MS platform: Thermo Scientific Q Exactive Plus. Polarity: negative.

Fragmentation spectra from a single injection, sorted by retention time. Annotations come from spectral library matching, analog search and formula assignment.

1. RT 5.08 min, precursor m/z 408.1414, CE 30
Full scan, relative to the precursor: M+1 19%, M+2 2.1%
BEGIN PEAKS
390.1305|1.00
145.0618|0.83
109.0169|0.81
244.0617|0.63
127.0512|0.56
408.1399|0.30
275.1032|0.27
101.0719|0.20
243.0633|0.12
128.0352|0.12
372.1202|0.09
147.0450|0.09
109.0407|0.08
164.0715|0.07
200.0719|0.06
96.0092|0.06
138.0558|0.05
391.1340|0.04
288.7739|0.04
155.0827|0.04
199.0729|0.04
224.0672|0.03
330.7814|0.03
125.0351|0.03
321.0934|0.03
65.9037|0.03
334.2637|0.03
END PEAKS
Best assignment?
Ion C18H22N3O8-, likely [M-H]- of C18H23N3O8; structure open. Likely class: Carboxylic acids and derivatives.
Peak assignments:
408.1399 precursor
390.1305 C18H20N3O7-
372.1202 C18H18N3O6-
275.1032 C14H15N2O4-
244.0617 C13H10NO4-
200.0719 C12H10NO2-
164.0715 C9H10NO2-
147.0450 C9H7O2-
145.0618 C5H9N2O3-
138.0558 C7H8NO2-
128.0352 C5H6NO3-
127.0512 C5H7N2O2-
109.0407 C5H5N2O-
109.0169 C5H3NO2-•
101.0719 C4H9N2O-
96.0092 C4H2NO2-
Possible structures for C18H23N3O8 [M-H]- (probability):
Glu-Asp-Phe, NC(CCC(=O)O)C(=O)NC(CC(=O)O)C(=O)NC(Cc1ccccc1)C(=O)O: 21%
Asp-Glu-Phe, NC(CC(=O)O)C(=O)NC(CCC(=O)O)C(=O)NC(Cc1ccccc1)C(=O)O: 7%
other: 72%

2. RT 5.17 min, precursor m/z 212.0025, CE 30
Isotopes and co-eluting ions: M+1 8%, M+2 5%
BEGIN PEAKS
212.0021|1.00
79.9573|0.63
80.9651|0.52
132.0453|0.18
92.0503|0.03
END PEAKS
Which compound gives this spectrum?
Level 2: Indoxyl sulfate | C8H7NO4S | [M-H]- | O=S(=O)(O)Oc1c[nH]c2ccccc12. Belongs to Organic acids and derivatives / Organic sulfuric acids and derivatives.
Peak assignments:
212.0021 precursor
132.0453 C8H6NO- (*Oc1c[nH]c2ccccc12)
92.0503 C6H6N-
80.9651 HO3S-

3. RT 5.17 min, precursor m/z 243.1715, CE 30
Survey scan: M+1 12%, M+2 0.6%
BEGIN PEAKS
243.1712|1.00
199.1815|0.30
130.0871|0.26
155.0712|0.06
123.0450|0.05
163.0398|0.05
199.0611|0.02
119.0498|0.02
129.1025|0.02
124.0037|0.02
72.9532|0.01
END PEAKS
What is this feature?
Ion C12H23N2O3-, likely [M-H]- of C12H24N2O3; structure open.
Peak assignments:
243.1712 precursor
199.1815 C11H23N2O-
155.0712 C8H11O3-
130.0871 C6H12NO2-
129.1025 C6H13N2O-
123.0450 C7H7O2-
119.0498 C8H7O-

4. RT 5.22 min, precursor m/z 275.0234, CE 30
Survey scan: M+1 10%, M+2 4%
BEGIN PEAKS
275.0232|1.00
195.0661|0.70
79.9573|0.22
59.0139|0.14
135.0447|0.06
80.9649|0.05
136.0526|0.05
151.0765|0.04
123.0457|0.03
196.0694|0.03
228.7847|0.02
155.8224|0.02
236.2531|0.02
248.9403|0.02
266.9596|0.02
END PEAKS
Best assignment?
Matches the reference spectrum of Dihydro-ferulic acid sulfate. Formula C10H12O7S, ion [M-H]-, structure COc1cc(CCC(=O)O)ccc1OS(=O)(=O)O. Compound class: Phenylpropanoic acids.
Peak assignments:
275.0232 precursor
195.0661 C10H11O4- (*Oc1ccc(CCC(=O)O)cc1OC)
151.0765 C9H11O2-
135.0447 C8H7O2-
123.0457 C7H7O2-
80.9649 HO3S-
59.0139 C2H3O2- acetate or sugar cross-ring ion

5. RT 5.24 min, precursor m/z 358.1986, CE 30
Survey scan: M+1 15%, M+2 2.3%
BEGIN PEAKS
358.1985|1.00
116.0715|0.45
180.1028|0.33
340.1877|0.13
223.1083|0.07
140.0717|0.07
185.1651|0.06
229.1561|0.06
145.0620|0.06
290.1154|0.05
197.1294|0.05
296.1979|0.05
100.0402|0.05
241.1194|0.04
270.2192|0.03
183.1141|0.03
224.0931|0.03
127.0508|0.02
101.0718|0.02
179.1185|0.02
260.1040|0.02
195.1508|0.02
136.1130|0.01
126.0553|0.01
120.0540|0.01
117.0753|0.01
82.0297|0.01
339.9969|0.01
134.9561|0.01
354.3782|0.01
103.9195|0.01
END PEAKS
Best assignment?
Ion C16H28N3O6-, likely [M-H]- of C16H29N3O6; structure open.
Peak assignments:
358.1985 precursor
340.1877 C16H26N3O5-
296.1979 C15H26N3O3-
270.2192 C14H28N3O2-
260.1040 C13H14N3O3-
241.1194 C11H17N2O4-
229.1561 C11H21N2O3-
224.0931 C11H14NO4-
223.1083 C11H15N2O3-
197.1294 C10H17N2O2-
185.1651 C10H21N2O-
183.1141 C9H15N2O2-
180.1028 C10H14NO2-
179.1185 C10H15N2O-
145.0620 C5H9N2O3-
140.0717 C7H10NO2-
127.0508 C5H7N2O2-
116.0715 C5H10NO2-
101.0718 C4H9N2O-
100.0402 C4H6NO2-
Possible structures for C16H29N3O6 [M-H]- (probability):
Glu-Leu-Val, CC(C)CC(NC(=O)C(N)CCC(=O)O)C(=O)NC(C(=O)O)C(C)C: 18%
Glu-Ile-Val, CCC(C)C(NC(=O)C(N)CCC(=O)O)C(=O)NC(C(=O)O)C(C)C: 10%
other: 72%

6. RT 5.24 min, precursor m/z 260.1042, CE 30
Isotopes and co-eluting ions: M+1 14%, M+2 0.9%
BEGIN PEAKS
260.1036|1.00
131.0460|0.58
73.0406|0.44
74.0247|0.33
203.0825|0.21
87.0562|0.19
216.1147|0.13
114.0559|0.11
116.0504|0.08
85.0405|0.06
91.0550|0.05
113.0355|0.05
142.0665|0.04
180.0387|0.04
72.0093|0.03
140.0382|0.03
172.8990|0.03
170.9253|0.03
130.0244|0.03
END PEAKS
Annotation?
Composition C13H14N3O3-; not identified further. Likely class: Carboxylic acids and derivatives.
Peak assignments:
260.1036 precursor
216.1147 C12H14N3O-
203.0825 C11H11N2O2-
142.0665 C10H8N-
131.0460 C4H7N2O3-
116.0504 C8H6N-
114.0559 C5H8NO2-
113.0355 C4H5N2O2-
91.0550 C7H7-
87.0562 C3H7N2O-
85.0405 C3H5N2O-
74.0247 C2H4NO2-
73.0406 C2H5N2O-
72.0093 C2H2NO2-

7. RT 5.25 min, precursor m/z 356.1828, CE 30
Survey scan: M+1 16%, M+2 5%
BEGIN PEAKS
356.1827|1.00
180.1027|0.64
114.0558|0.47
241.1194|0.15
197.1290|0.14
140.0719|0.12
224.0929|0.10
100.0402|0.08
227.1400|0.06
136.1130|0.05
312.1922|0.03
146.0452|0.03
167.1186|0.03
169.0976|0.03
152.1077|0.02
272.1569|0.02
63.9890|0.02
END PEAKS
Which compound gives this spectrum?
Composition C16H26N3O6-; not identified further.
Peak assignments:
356.1827 precursor
312.1922 C15H26N3O4-
241.1194 C11H17N2O4-
227.1400 C11H19N2O3-
224.0929 C11H14NO4-
197.1290 C10H17N2O2-
180.1027 C10H14NO2-
169.0976 C8H13N2O2-
167.1186 C9H15N2O-
146.0452 C5H8NO4-
140.0719 C7H10NO2-
136.1130 C9H14N-
114.0558 C5H8NO2-
100.0402 C4H6NO2-

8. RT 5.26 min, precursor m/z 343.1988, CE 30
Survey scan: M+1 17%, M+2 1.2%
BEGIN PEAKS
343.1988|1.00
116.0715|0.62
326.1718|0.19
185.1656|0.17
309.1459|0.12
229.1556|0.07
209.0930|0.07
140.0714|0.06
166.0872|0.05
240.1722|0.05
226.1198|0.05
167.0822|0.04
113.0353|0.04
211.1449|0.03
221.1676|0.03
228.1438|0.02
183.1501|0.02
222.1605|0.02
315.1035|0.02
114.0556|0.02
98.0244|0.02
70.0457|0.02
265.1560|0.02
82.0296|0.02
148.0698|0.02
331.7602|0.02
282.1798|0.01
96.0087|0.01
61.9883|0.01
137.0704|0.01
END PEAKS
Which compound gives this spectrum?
Ion C15H27N4O5-, likely [M-H]- of C15H28N4O5; structure open.
Peak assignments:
343.1988 precursor
326.1718 C15H24N3O5-
240.1722 C12H22N3O2-
229.1556 C11H21N2O3-
226.1198 C10H16N3O3-
211.1449 C11H19N2O2-
209.0930 C10H13N2O3-
185.1656 C10H21N2O-
167.0822 C8H11N2O2-
166.0872 C9H12NO2-
140.0714 C7H10NO2-
116.0715 C5H10NO2-
113.0353 C4H5N2O2-

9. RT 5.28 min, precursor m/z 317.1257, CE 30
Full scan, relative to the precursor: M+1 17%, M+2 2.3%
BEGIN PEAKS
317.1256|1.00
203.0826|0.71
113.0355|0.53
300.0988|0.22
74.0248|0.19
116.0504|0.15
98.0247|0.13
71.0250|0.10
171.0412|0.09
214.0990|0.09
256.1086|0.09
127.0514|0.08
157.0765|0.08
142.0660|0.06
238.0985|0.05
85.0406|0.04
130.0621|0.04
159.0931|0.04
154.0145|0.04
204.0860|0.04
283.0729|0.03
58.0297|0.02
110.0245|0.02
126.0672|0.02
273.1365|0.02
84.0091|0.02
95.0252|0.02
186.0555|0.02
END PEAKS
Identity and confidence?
Composition C15H17N4O4-; not identified further. Likely class: Carboxylic acids and derivatives.
Peak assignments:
317.1256 precursor
300.0988 C15H14N3O4-
256.1086 C14H14N3O2-
238.0985 C14H12N3O-
214.0990 C12H12N3O-
203.0826 C11H11N2O2-
171.0412 C6H7N2O4-
159.0931 C10H11N2-
157.0765 C10H9N2-
154.0145 C6H4NO4-
142.0660 C10H8N-
130.0621 C4H8N3O2-
127.0514 C5H7N2O2-
116.0504 C8H6N-
113.0355 C4H5N2O2-
98.0247 C4H4NO2-
85.0406 C3H5N2O-
74.0248 C2H4NO2-
71.0250 C2H3N2O-

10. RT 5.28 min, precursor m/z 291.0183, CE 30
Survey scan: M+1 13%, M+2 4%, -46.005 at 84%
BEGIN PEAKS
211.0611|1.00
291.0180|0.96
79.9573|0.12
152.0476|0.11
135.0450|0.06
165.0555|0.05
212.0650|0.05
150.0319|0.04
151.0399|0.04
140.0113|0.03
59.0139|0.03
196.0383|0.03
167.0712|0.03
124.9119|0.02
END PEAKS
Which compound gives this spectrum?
Composition C10H11O8S-; not identified further. Likely class: Phenylpropanoic acids.
Peak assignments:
291.0180 precursor
211.0611 C10H11O5-
165.0555 C9H9O3-
152.0476 C8H8O3-•
135.0450 C8H7O2-

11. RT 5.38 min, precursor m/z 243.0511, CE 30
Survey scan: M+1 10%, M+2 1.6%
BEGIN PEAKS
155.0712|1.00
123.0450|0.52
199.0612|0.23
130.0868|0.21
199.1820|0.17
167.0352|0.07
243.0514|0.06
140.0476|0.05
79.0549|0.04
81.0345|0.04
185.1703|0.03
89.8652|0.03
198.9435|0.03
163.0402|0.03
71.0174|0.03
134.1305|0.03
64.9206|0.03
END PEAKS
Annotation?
Ion C10H11O7-, likely [M-H]- of C10H12O7; structure open.
Peak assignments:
243.0514 precursor
199.0612 C9H11O5-
167.0352 C8H7O4-
155.0712 C8H11O3-
123.0450 C7H7O2-
79.0549 C6H7-

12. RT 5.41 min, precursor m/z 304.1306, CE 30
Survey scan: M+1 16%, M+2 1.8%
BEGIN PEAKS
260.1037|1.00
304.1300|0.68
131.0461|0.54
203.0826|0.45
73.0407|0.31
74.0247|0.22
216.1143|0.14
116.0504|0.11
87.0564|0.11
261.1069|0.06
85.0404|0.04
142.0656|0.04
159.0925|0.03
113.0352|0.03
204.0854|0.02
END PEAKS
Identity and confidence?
Ion C15H18N3O4-, likely [M-H]- of C15H19N3O4; structure open. Likely class: Carboxylic acids and derivatives.
Peak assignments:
304.1300 precursor
260.1037 C13H14N3O3-
216.1143 C12H14N3O-
203.0826 C11H11N2O2-
131.0461 C4H7N2O3-
116.0504 C8H6N-
87.0564 C3H7N2O-
74.0247 C2H4NO2-
73.0407 C2H5N2O-
Possible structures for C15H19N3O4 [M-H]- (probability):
Thr-Trp, CC(O)C(N)C(=O)NC(Cc1c[nH]c2ccccc12)C(=O)O: 51%
other: 49%

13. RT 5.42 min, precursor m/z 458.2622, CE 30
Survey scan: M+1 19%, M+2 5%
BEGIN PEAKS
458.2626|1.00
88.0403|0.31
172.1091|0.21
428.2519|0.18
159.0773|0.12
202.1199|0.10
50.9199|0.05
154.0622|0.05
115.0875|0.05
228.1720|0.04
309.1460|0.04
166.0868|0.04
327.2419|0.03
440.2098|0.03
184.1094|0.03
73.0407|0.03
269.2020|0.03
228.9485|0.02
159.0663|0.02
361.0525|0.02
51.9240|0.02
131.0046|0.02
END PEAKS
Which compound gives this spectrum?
Ion C20H36N5O7-, likely [M-H]- of C20H37N5O7; structure open. Likely class: Carboxylic acids and derivatives.
Peak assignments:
458.2626 precursor
428.2519 C19H34N5O6-
309.1460 C15H21N2O5-
269.2020 C18H25N2-
228.1720 C11H22N3O2-
202.1199 C8H16N3O3-
184.1094 C8H14N3O2-
172.1091 C7H14N3O2-
166.0868 C9H12NO2-
159.0773 C6H11N2O3-
159.0663 C7H11O4-
154.0622 C6H8N3O2-
115.0875 C5H11N2O-
88.0403 C3H6NO2-
73.0407 C2H5N2O-

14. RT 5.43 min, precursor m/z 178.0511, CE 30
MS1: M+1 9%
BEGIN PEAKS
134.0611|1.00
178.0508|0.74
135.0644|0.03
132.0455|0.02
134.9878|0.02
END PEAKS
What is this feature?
Ion C9H8NO3-, likely [M-H]- of C9H9NO3; structure open.
Peak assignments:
178.0508 precursor
134.0611 C8H8NO-

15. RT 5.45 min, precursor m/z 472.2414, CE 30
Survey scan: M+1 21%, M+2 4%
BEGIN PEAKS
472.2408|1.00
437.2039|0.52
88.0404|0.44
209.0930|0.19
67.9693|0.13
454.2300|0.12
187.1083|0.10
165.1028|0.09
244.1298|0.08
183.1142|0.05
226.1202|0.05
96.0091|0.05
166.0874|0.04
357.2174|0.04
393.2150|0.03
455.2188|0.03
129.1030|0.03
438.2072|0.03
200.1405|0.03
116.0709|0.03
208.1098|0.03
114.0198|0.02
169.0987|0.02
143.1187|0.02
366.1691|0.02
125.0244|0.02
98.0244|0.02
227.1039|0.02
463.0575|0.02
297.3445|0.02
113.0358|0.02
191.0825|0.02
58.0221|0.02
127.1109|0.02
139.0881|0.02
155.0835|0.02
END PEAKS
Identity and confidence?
Ion C20H34N5O8-, likely [M-H]- of C20H35N5O8; structure open. Likely class: Polypeptides.
Peak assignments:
472.2408 precursor
454.2300 C20H32N5O7-
437.2039 C20H29N4O7-
393.2150 C19H29N4O5-
244.1298 C10H18N3O4-
227.1039 C10H15N2O4-
226.1202 C10H16N3O3-
209.0930 C10H13N2O3-
208.1098 C10H14N3O2-
200.1405 C9H18N3O2-
187.1083 C8H15N2O3-
183.1142 C9H15N2O2-
169.0987 C8H13N2O2-
166.0874 C9H12NO2-
165.1028 C9H13N2O-
143.1187 C7H15N2O-
129.1030 C6H13N2O-
125.0244 C6H5O3-
116.0709 C5H10NO2-
114.0198 C4H4NO3-
98.0244 C4H4NO2-
96.0091 C4H2NO2-
88.0404 C3H6NO2-

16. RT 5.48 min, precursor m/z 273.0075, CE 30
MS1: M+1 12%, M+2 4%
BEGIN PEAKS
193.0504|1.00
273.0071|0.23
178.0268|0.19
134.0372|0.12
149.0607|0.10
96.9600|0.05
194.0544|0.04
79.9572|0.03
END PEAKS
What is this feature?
Ion C10H9O7S-, likely [M-H]- of C10H10O7S; structure open. Likely class: Cinnamic acids and derivatives.
Peak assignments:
273.0071 precursor
193.0504 C10H9O4-
178.0268 C9H6O4-•
149.0607 C9H9O2-
134.0372 C8H6O2-•
96.9600 HO4S-
Possible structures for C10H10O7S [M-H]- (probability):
ferulic acid 4-sulfate, COc1cc(C=CC(=O)O)ccc1OS(=O)(=O)O: 48%
Isoferulic acid 3-sulfate, COc1ccc(C=CC(=O)O)cc1OS(=O)(=O)O: 9%
other: 43%

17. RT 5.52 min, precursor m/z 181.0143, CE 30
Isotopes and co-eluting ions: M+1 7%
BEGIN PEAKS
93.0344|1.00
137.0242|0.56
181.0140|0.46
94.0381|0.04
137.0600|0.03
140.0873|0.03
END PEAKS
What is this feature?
Ion C8H5O5-, likely [M-H]- of C8H6O5; structure open.
Peak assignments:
181.0140 precursor
137.0242 C7H5O3-
93.0344 C6H5O-
Possible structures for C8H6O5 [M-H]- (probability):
2-hydroxyisophthalic acid, O=C(O)c1cccc(C(=O)O)c1O: 11%
4-Hydroxyisophthalic acid, O=C(O)c1ccc(O)c(C(=O)O)c1: 11%
5-Hydroxyisophthalic acid, O=C(O)c1cc(O)cc(C(=O)O)c1: 11%
3-Hydroxyphthalic acid, O=C(O)c1cccc(O)c1C(=O)O: 11%
4-hydroxyphthalic acid, O=C(O)c1ccc(O)cc1C(=O)O: 7%
other: 49%

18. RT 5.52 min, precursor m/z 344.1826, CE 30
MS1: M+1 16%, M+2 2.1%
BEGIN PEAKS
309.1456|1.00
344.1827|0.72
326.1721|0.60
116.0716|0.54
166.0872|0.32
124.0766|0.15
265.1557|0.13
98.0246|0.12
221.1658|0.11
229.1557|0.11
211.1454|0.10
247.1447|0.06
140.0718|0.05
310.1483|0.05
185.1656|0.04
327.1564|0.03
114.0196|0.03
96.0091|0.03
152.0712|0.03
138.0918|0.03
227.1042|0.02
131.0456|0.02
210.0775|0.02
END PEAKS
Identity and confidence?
Ion C15H26N3O6-, likely [M-H]- of C15H27N3O6; structure open. Likely class: Polypeptides.
Peak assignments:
344.1827 precursor
326.1721 C15H24N3O5-
309.1456 C15H21N2O5-
265.1557 C14H21N2O3-
247.1447 C14H19N2O2-
229.1557 C11H21N2O3-
221.1658 C13H21N2O-
211.1454 C11H19N2O2-
185.1656 C10H21N2O-
166.0872 C9H12NO2-
140.0718 C7H10NO2-
124.0766 C7H10NO-
116.0716 C5H10NO2-
98.0246 C4H4NO2-
Possible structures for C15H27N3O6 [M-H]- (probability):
Asp-Leu-Val, CC(C)CC(NC(=O)C(N)CC(=O)O)C(=O)NC(C(=O)O)C(C)C: 8%
Asp-Val-Ile, CCC(C)C(NC(=O)C(NC(=O)C(N)CC(=O)O)C(C)C)C(=O)O: 7%
Asp-Val-Leu, CC(C)CC(NC(=O)C(NC(=O)C(N)CC(=O)O)C(C)C)C(=O)O: 6%
Asp-Ile-Val, CCC(C)C(NC(=O)C(N)CC(=O)O)C(=O)NC(C(=O)O)C(C)C: 4%
other: 75%
